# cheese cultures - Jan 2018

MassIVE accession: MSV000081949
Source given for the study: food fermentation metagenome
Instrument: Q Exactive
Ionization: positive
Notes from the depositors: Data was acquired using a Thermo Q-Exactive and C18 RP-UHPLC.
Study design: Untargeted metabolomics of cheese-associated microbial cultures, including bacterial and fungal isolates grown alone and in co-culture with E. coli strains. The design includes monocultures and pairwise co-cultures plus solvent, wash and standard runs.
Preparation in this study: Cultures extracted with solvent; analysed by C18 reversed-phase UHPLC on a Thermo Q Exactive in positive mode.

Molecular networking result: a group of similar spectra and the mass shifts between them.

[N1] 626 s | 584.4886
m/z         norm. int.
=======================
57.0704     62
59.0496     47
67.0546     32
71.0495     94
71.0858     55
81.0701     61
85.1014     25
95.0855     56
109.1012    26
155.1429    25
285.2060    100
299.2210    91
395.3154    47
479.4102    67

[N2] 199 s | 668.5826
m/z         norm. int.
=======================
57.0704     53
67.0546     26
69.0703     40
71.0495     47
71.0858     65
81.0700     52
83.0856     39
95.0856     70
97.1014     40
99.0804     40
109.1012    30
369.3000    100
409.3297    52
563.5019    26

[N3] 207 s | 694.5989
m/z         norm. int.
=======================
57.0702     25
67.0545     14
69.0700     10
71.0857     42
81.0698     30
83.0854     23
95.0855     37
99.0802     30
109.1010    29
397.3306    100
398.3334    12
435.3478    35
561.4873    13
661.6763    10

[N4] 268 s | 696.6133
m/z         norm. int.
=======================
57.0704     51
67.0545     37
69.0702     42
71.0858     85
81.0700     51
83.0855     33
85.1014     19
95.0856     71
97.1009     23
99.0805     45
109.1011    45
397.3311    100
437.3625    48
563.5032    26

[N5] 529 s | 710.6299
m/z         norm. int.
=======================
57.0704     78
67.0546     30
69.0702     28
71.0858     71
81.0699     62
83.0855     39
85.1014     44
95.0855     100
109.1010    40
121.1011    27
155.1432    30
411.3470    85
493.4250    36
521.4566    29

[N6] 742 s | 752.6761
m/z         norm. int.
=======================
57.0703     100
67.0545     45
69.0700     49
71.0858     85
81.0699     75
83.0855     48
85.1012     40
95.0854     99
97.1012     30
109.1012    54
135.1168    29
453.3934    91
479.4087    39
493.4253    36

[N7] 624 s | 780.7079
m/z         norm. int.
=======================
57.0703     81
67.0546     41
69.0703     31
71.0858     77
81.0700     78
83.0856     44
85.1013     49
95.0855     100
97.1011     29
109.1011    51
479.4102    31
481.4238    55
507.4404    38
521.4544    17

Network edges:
N6 vs N4: delta m/z 56.0628, +C4H8
N6 vs N5: delta m/z 42.0462, +C3H6
N7 vs N6: delta m/z 28.0317, +C2H4
N4 vs N2: delta m/z 28.0308, +C2H4
N4 vs N3: delta m/z 2.0145, +H2
N2 vs N1: delta m/z 84.0940, +C6H12

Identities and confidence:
N6: Lipid: TG 43:1 (C46H86O6, [M+NH4]+).
N4: Peaks explained: 397.3311 C24H45O4+, 71.0858 C5H11+. triacylglycerol; TG 39:1; C42H78O6; [M+NH4]+. Only the total of carbons and double bonds is known.
N5: Assigned ions: 411.3470 C25H47O4+, 95.0855 C7H11+, 57.0704 C4H9+. Lipid: TG 40:1 (C43H80O6, [M+NH4]+).
N7: C48H94NO6+; most likely C48H90O6 as [M+NH4]+. No structure assigned. Class: Glycerolipids.
N2: triacylglycerol; TG 37:1; C40H74O6; [M+NH4]+. Only the total of carbons and double bonds is known.
N3: [M+NH4]+ of TG 39:2, C42H76O6 (rule-based lipid annotation).
N1: Lipid: TG 31:1 (C34H62O6, [M+NH4]+).
